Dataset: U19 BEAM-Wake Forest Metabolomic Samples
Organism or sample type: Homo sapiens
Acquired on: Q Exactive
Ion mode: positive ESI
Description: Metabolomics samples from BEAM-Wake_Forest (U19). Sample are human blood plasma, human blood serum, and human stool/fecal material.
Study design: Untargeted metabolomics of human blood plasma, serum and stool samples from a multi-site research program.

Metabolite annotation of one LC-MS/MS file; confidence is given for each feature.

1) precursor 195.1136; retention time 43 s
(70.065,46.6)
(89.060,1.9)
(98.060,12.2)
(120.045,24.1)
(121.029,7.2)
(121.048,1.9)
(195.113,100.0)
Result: Composition C10H15N2O2+; not identified further. Estimated probability 0.94.
Peaks: 70.065: C4H8N+; 98.060: C5H8NO+; 120.045: C7H6NO+; 121.029: C7H5O2+; 195.113: precursor
Possible structures for C10H14N2O2 [M+H]+ (probability): O=C1C2CCCN2C(=O)C2CCCN12 (18%); 4-amino-N-(3-hydroxypropyl)benzamide, Nc1ccc(C(=O)NCCCO)cc1 (7%); 3-aminopropyl 4-aminobenzoate, NCCCOC(=O)c1ccc(N)cc1 (4%); not listed (71%)

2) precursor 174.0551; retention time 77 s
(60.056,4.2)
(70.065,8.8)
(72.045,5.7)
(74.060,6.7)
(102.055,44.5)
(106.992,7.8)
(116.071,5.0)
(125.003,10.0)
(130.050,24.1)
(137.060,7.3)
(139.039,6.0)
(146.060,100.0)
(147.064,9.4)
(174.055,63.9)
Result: C10H8NO2+; most likely C10H7NO2 as [M+H]+. No structure assigned. Estimated probability 0.94.
Peaks: 146.060: C9H8NO+; 174.055: precursor
Possible structures for C10H7NO2 [M+H]+ (probability): 2-quinolinecarboxylic acid, O=C(O)c1ccc2ccccc2n1 (31%); not listed (69%)

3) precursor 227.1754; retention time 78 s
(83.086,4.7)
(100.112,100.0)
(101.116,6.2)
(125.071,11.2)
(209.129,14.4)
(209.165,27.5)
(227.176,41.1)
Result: Composition C12H23N2O2+; not identified further. Estimated probability 1.00.
Peaks: 83.086: C6H11+; 100.112: C6H14N+; 125.071: C6H9N2O+; 209.165: C12H21N2O+; 227.176: precursor

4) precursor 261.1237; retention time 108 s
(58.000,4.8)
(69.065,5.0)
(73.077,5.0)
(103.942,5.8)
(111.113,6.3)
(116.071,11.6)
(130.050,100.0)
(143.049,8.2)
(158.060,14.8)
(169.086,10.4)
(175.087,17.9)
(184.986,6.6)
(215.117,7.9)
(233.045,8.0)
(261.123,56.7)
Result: C14H17N2O3+; most likely C14H16N2O3 as [M+H]+. No structure assigned. Estimated probability 0.91.
Peaks: 116.071: C5H10NO2+; 130.050: C5H8NO3+; 143.049: C10H7O+; 158.060: C10H8NO+; 169.086: C9H13O3+; 175.087: C10H11N2O+; 215.117: C13H15N2O+; 261.123: precursor

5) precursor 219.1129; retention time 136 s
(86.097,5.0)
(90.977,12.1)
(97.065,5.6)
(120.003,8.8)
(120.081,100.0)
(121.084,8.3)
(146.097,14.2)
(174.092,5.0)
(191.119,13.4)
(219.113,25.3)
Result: Composition C12H15N2O2+; not identified further. Estimated probability 1.00.
Peaks: 97.065: C6H9O+; 120.081: C8H10N+; 146.097: C10H12N+; 174.092: C11H12NO+; 191.119: C11H15N2O+; 219.113: precursor
Possible structures for C12H14N2O2 [M+H]+ (probability): Cyclo(L-Phe-Ala), CC1NC(=O)C(Cc2ccccc2)NC1=O (46%); not listed (54%)

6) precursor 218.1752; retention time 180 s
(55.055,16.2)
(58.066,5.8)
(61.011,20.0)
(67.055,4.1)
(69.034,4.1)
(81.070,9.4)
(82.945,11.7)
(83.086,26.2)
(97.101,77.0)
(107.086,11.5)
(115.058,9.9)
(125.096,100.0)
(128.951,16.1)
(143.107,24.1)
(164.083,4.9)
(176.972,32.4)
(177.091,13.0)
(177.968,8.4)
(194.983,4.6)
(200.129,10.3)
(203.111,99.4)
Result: C11H24NO3+; most likely C11H20O3 as [M+NH4]+. No structure assigned. Estimated probability 0.95.
Peaks: 55.055: C4H7+; 67.055: C5H7+; 69.034: C4H5O+; 81.070: C6H9+; 83.086: C6H11+; 97.101: C7H13+; 107.086: C8H11+; 125.096: C8H13O+; 143.107: C8H15O2+

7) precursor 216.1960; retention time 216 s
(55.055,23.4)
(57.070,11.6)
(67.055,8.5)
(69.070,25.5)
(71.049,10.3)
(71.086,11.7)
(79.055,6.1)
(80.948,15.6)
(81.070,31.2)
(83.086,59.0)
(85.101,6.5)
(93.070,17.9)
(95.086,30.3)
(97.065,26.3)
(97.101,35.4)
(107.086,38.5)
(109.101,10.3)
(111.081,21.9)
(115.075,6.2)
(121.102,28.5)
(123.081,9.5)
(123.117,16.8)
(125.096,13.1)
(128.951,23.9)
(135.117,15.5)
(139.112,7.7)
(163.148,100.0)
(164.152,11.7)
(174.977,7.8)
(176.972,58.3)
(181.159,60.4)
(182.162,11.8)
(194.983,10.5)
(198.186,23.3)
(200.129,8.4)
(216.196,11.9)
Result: Composition C12H26NO2+; not identified further. Estimated probability 1.00.
Peaks: 55.055: C4H7+; 57.070: C4H9+; 67.055: C5H7+; 69.070: C5H9+; 71.049: C4H7O+; 71.086: C5H11+; 79.055: C6H7+; 81.070: C6H9+; 83.086: C6H11+; 85.101: C6H13+; 93.070: C7H9+; 95.086: C7H11+; 97.065: C6H9O+; 97.101: C7H13+; 107.086: C8H11+; 109.101: C8H13+; 111.081: C7H11O+; 115.075: C6H11O2+; 121.102: C9H13+; 123.117: C9H15+; 135.117: C10H15+; 139.112: C9H15O+; 163.148: C12H19+; 181.159: C12H21O+; 198.186: C12H24NO+; 216.196: precursor

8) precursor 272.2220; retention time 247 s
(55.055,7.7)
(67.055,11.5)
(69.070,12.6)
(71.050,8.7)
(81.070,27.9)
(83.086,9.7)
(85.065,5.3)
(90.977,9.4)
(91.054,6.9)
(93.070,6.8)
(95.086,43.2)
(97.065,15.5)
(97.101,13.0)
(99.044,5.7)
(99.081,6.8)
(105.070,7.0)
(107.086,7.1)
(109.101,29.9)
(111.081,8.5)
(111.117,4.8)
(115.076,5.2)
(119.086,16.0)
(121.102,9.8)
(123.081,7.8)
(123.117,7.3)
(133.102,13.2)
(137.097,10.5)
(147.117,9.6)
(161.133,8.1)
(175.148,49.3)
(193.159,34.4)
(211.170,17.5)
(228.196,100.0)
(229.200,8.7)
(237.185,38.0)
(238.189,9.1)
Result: Composition C15H30NO3+; not identified further. Estimated probability 0.99.
Peaks: 55.055: C4H7+; 67.055: C5H7+; 69.070: C5H9+; 71.050: C4H7O+; 81.070: C6H9+; 83.086: C6H11+; 85.065: C5H9O+; 91.054: C7H7+; 93.070: C7H9+; 95.086: C7H11+; 97.065: C6H9O+; 97.101: C7H13+; 99.044: C5H7O2+; 99.081: C6H11O+; 105.070: C8H9+; 107.086: C8H11+; 109.101: C8H13+; 111.081: C7H11O+; 111.117: C8H15+; 115.076: C6H11O2+; 119.086: C9H11+; 121.102: C9H13+; 123.081: C8H11O+; 123.117: C9H15+; 133.102: C10H13+; 137.097: C9H13O+; 147.117: C11H15+; 161.133: C12H17+; 175.148: C13H19+; 193.159: C13H21O+; 211.170: C13H23O2+; 228.196: C13H26NO2+; 237.185: C15H25O2+

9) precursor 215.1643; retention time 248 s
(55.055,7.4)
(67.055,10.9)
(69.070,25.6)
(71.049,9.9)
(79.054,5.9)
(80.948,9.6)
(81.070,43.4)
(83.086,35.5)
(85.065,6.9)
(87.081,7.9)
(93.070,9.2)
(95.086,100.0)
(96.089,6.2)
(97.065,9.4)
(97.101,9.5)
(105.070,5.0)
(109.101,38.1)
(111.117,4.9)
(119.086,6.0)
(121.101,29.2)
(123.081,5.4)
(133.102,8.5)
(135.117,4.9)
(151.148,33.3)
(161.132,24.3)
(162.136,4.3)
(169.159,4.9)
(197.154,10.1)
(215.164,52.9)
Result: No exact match. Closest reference: Dodecanedioic acid, O=C(O)CCCCCCCCCCC(=O)O ([M+H-H2O]+ 213.1485), shifted by +2.0157 (+H2). That gives C12H23O3+. Reads as two more hydrogens (a reduced form). Treat the relationship as a lead only.
Peaks: 55.055: C4H7+; 67.055: C5H7+; 69.070: C5H9+; 71.049: C4H7O+; 79.054: C6H7+; 81.070: C6H9+; 83.086: C6H11+; 85.065: C5H9O+; 87.081: C5H11O+; 93.070: C7H9+; 95.086: C7H11+; 97.065: C6H9O+; 97.101: C7H13+; 105.070: C8H9+; 109.101: C8H13+; 111.117: C8H15+; 119.086: C9H11+; 121.101: C9H13+; 133.102: C10H13+; 135.117: C10H15+; 151.148: C11H19+; 161.132: C12H17+; 169.159: C11H21O+; 215.164: precursor

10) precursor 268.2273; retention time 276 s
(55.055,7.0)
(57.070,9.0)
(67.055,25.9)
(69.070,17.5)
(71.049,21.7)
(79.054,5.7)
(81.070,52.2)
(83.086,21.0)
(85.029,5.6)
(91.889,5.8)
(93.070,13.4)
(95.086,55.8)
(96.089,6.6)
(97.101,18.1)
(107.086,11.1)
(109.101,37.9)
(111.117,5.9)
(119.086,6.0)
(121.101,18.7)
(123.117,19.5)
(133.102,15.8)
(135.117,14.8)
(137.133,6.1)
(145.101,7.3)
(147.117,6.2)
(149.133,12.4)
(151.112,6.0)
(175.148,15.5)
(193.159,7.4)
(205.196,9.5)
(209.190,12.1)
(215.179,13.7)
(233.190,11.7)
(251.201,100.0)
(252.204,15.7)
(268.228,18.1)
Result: Composition C16H30NO2+; not identified further. Estimated probability 0.98.
Peaks: 55.055: C4H7+; 57.070: C4H9+; 67.055: C5H7+; 69.070: C5H9+; 71.049: C4H7O+; 79.054: C6H7+; 81.070: C6H9+; 83.086: C6H11+; 85.029: C4H5O2+; 93.070: C7H9+; 95.086: C7H11+; 97.101: C7H13+; 107.086: C8H11+; 109.101: C8H13+; 111.117: C8H15+; 119.086: C9H11+; 121.101: C9H13+; 123.117: C9H15+; 133.102: C10H13+; 135.117: C10H15+; 137.133: C10H17+; 145.101: C11H13+; 147.117: C11H15+; 149.133: C11H17+; 151.112: C10H15O+; 175.148: C13H19+; 193.159: C13H21O+; 205.196: C15H25+; 209.190: C14H25O+; 215.179: C16H23+; 233.190: C16H25O+; 251.201: C16H27O2+; 268.228: precursor

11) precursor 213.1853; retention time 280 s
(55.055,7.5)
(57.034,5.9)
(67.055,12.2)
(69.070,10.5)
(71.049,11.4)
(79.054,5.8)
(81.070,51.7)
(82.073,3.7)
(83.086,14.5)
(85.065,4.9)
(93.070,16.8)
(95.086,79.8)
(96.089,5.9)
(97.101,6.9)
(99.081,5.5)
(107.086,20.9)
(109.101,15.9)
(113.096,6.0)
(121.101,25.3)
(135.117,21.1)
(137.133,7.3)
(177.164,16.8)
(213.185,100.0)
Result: C13H25O2+; most likely C13H24O2 as [M+H]+. No structure assigned. Estimated probability 0.91.
Peaks: 55.055: C4H7+; 57.034: C3H5O+; 67.055: C5H7+; 69.070: C5H9+; 71.049: C4H7O+; 79.054: C6H7+; 81.070: C6H9+; 83.086: C6H11+; 85.065: C5H9O+; 93.070: C7H9+; 95.086: C7H11+; 97.101: C7H13+; 99.081: C6H11O+; 107.086: C8H11+; 109.101: C8H13+; 113.096: C7H13O+; 135.117: C10H15+; 137.133: C10H17+; 177.164: C13H21+; 213.185: precursor

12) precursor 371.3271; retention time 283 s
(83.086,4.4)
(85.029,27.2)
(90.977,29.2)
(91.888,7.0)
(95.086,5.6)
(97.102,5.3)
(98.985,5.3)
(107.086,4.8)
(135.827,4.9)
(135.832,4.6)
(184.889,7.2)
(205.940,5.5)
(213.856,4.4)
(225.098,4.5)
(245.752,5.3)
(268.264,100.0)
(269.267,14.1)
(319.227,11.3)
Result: Composition C21H43N2O3+; not identified further. Estimated probability 0.99.
Peaks: 83.086: C6H11+; 85.029: C4H5O2+; 95.086: C7H11+; 97.102: C7H13+; 107.086: C8H11+; 268.264: C17H34NO+

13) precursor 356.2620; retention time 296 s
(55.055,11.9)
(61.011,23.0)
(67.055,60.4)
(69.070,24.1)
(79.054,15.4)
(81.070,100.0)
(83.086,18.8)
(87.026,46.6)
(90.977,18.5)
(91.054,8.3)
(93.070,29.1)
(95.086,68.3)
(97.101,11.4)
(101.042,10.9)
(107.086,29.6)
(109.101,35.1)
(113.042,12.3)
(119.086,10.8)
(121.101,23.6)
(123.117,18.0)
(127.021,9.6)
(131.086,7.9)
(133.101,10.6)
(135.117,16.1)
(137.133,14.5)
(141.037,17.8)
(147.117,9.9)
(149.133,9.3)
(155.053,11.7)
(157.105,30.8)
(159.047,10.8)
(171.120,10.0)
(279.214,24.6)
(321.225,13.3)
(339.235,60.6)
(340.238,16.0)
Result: Formula only (level 4): C20H37NO2S, [M+H]+.
Peaks: 55.055: C4H7+; 61.011: C2H5S+; 67.055: C5H7+; 69.070: C5H9+; 79.054: C6H7+; 81.070: C6H9+; 83.086: C6H11+; 87.026: C4H7S+; 91.054: C7H7+; 93.070: C7H9+; 95.086: C7H11+; 97.101: C7H13+; 101.042: C5H9S+; 107.086: C8H11+; 109.101: C8H13+; 113.042: C6H9S+; 119.086: C9H11+; 121.101: C9H13+; 123.117: C9H15+; 127.021: C6H7OS+; 131.086: C10H11+; 133.101: C10H13+; 135.117: C10H15+; 137.133: C10H17+; 141.037: C7H9OS+; 147.117: C11H15+; 149.133: C11H17+; 155.053: C8H11OS+; 157.105: C9H17S+; 159.047: C7H11O2S+; 171.120: C10H19S+; 279.214: C18H31S+; 321.225: C20H33OS+; 339.235: C20H35O2S+

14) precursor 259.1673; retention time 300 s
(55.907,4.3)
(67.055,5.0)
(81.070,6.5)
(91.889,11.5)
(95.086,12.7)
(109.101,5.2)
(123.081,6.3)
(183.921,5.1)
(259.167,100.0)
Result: Composition C15H24NaO2+; not identified further. Another ion of the same compound would help confirm this. Estimated probability 0.95.
Peaks: 67.055: C5H7+; 81.070: C6H9+; 95.086: C7H11+; 109.101: C8H13+; 123.081: C8H11O+; 259.167: precursor

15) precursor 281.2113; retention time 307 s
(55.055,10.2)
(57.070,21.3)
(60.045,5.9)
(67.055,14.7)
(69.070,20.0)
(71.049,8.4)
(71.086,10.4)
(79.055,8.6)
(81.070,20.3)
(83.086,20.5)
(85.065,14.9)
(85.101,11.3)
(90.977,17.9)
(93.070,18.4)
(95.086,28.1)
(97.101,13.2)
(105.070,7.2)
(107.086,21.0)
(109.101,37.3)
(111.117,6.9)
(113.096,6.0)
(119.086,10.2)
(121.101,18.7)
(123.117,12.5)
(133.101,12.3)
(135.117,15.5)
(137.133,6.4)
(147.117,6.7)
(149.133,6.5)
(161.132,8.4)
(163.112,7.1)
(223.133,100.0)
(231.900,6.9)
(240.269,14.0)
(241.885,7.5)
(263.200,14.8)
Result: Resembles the [M+H-H2O]+ spectrum of FA 16:1 (m/z 237.2213); the precursor differs by +CO2. Ion formula C17H29O3+. The link is tentative.
Peaks: 55.055: C4H7+; 57.070: C4H9+; 67.055: C5H7+; 69.070: C5H9+; 71.049: C4H7O+; 71.086: C5H11+; 79.055: C6H7+; 81.070: C6H9+; 83.086: C6H11+; 85.065: C5H9O+; 85.101: C6H13+; 93.070: C7H9+; 95.086: C7H11+; 97.101: C7H13+; 105.070: C8H9+; 107.086: C8H11+; 109.101: C8H13+; 111.117: C8H15+; 113.096: C7H13O+; 119.086: C9H11+; 121.101: C9H13+; 123.117: C9H15+; 133.101: C10H13+; 135.117: C10H15+; 137.133: C10H17+; 149.133: C11H17+; 223.133: C13H19O3+; 263.200: C17H27O2+

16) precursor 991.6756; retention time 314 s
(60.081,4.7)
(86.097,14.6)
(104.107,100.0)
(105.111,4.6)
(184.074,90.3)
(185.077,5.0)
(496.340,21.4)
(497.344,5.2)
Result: Composition C48H101N2O14P2+; not identified further. Estimated probability 0.98.
Peaks: 60.081: C3H10N+; 86.097: C5H12N+; 104.107: C5H14NO+; 184.074: C5H15NO4P+; 496.340: C24H51NO7P+

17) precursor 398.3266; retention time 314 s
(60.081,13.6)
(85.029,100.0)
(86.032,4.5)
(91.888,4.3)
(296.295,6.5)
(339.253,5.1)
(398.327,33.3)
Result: acylcarnitine; CAR 16:1; C23H43NO4; [M+H]+.
Peaks: 60.081: C3H10N+; 85.029: C4H5O2+; 296.295: C19H38NO+; 339.253: C20H35O4+; 398.327: precursor

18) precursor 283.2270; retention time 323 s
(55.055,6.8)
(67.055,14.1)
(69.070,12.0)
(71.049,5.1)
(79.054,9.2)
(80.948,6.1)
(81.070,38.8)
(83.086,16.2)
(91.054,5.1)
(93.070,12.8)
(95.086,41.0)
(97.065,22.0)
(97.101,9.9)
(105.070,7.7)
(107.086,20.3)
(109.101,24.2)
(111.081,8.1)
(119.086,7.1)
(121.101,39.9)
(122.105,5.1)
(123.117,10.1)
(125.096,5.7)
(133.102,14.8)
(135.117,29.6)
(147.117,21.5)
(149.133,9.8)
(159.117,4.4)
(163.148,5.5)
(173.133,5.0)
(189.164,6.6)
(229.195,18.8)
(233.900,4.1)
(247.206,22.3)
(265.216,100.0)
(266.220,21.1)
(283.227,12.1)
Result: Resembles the [M+H-H2O]+ spectrum of FA 18:2;O3 (m/z 311.2217); the precursor differs by -CO. Ion formula C17H31O3+. Treat the relationship as a lead only.
Peaks: 55.055: C4H7+; 67.055: C5H7+; 69.070: C5H9+; 79.054: C6H7+; 81.070: C6H9+; 83.086: C6H11+; 91.054: C7H7+; 93.070: C7H9+; 95.086: C7H11+; 97.065: C6H9O+; 97.101: C7H13+; 105.070: C8H9+; 107.086: C8H11+; 109.101: C8H13+; 111.081: C7H11O+; 119.086: C9H11+; 121.101: C9H13+; 123.117: C9H15+; 125.096: C8H13O+; 133.102: C10H13+; 135.117: C10H15+; 147.117: C11H15+; 149.133: C11H17+; 229.195: C17H25+; 247.206: C17H27O+; 265.216: C17H29O2+; 283.227: precursor
